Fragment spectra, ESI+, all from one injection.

{"title": "S1", "selected_ion_mz": 483.2222, "z": "1+", "peaks": [[69.0702,36,"C5H9+"],[83.0494,7,"C5H7O+"],[89.0600,7,"C4H9O2+"],[101.0597,5,"C5H9O2+"],[111.0443,18,"C6H7O2+"],[129.0548,8,"C6H9O3+"],[149.0233,4,"C8H5O3+"],[155.0703,28,"C8H11O3+"],[163.0389,71,"C9H7O3+"],[164.0423,6],[173.0807,22,"C8H13O4+"],[181.0495,36,"C9H9O4+"],[182.0530,6],[207.0653,8,"C11H11O4+"],[217.1069,40,"C10H17O5+"],[235.0949,5],[249.1121,100,"C14H17O4+"],[250.1155,19],[267.1218,4,"C14H19O5+"],[303.1800,5,"C15H27O6+ (C9H8O4 lost)"],[421.1869,15,"C22H29O8+ (C2H6O2 lost)"],[449.2162,12]]}
Assignment: The ion is C24H35O10+. Another ion of the same compound would help confirm this. It comes off at 27.5 min.

{"title": "S2", "selected_ion_mz": 272.2584, "z": "1+", "peaks": [[57.0703,4,"C4H9+"],[86.0603,12,"C4H8NO+ (C12H26O lost)"],[100.0758,22,"C5H10NO+ (C11H24O lost)"],[254.2476,100,"C16H32NO+ (H2O lost)"],[255.2511,22],[272.2582,43,"precursor"]]}
Assignment: Ion C16H34NO2+, likely [M+H]+ of C16H33NO2; structure open. It comes off at 27.6 min.
Chance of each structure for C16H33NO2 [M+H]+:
  CCCCCCCCCCCCN1CCOC(O)C1 (in silico) (0.11)
  not listed (0.89)

{"title": "S3", "selected_ion_mz": 254.2478, "z": "1+", "peaks": [[57.0703,5,"C4H9+ (C12H23NO lost)"],[58.0657,3],[67.0547,1,"C5H7+ (C11H25NO lost)"],[69.0701,5,"C5H9+ (C11H23NO lost)"],[70.0654,3],[71.0859,3,"C5H11+ (C11H21NO lost)"],[81.0700,5,"C6H9+ (C10H23NO lost)"],[83.0857,3,"C6H11+ (C10H21NO lost)"],[85.0648,1,"C5H9O+ (C11H23N lost)"],[86.0602,10],[89.0600,4],[95.0857,6,"C7H11+ (C9H21NO lost)"],[97.1012,2,"C7H13+ (C9H19NO lost)"],[98.9841,3],[100.0759,20],[101.0791,2],[107.0855,3,"C8H11+ (C8H21NO lost)"],[109.1010,4,"C8H13+ (C8H19NO lost)"],[111.0804,2,"C7H11O+ (C9H21N lost)"],[111.1169,2,"C8H15+ (C8H17NO lost)"],[121.1014,3,"C9H13+ (C7H19NO lost)"],[123.1163,2,"C9H15+ (C7H17NO lost)"],[133.0857,2],[137.0962,2,"C9H13O+ (C7H19N lost)"],[137.1319,2,"C10H17+ (C6H15NO lost)"],[203.1797,3],[237.1853,4],[254.2478,100,"precursor"]]}
Assignment: The ion is C16H32NO+. It comes off at 27.6 min.

{"title": "S4", "selected_ion_mz": 200.2372, "z": "1+", "peaks": [[57.0703,11,"C4H9+ (C9H21N lost)"],[71.0859,7,"C5H11+ (C8H19N lost)"],[72.0447,5],[74.0967,84,"C4H12N+ (C9H18 lost)"],[75.1000,4],[83.0858,4,"C6H11+ (C7H19N lost)"],[85.1014,4,"C6H13+ (C7H17N lost)"],[100.0758,26],[114.0550,13],[200.2372,100,"precursor"]]}
Assignment: The ion is C13H30N+. It comes off at 27.7 min.

{"title": "S5", "selected_ion_mz": 608.3274, "z": "1+", "peaks": [[55.0546,13,"C4H7+"],[69.0703,26,"C5H9+"],[83.0493,16,"C5H7O+"],[101.0599,25,"C5H9O2+"],[111.0442,100,"C6H7O2+"],[112.0475,7],[115.0754,30,"C6H11O2+"],[129.0545,49,"C6H9O3+"],[143.0701,37,"C7H11O3+"],[147.0649,13,"C6H11O4+"],[155.0701,59,"C8H11O3+"],[161.0808,32,"C7H13O4+"],[173.0808,48,"C8H13O4+"],[187.0964,96,"C9H15O4+"],[188.0995,11],[197.1170,8,"C11H17O3+"],[215.1276,84,"C11H19O4+"],[216.1315,9],[217.1069,32,"C10H17O5+"],[229.1438,11,"C12H21O4+"],[249.1332,21,"C11H21O6+"],[387.2007,12,"C19H31O8+"],[431.2267,35,"C21H35O9+ (C7H15NO4 lost)"],[432.2326,7],[445.2437,31,"C22H37O9+ (C6H13NO4 lost)"],[446.2484,8],[573.2895,8,"C28H45O12+ (H2O + NH3 lost)"],[591.2965,12]]}
Assignment: Ion C28H50NO13+, likely [M+NH4]+ of C28H46O13; structure open. It comes off at 27.9 min.

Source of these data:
Organism or sample type: Mitragyna speciosa
MS platform: Q Exactive Plus
This injection: method: positive mode, Q Exactive Plus; strain: red vein; material: leaf
Project: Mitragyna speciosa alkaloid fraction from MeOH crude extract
Tags: Natural Product
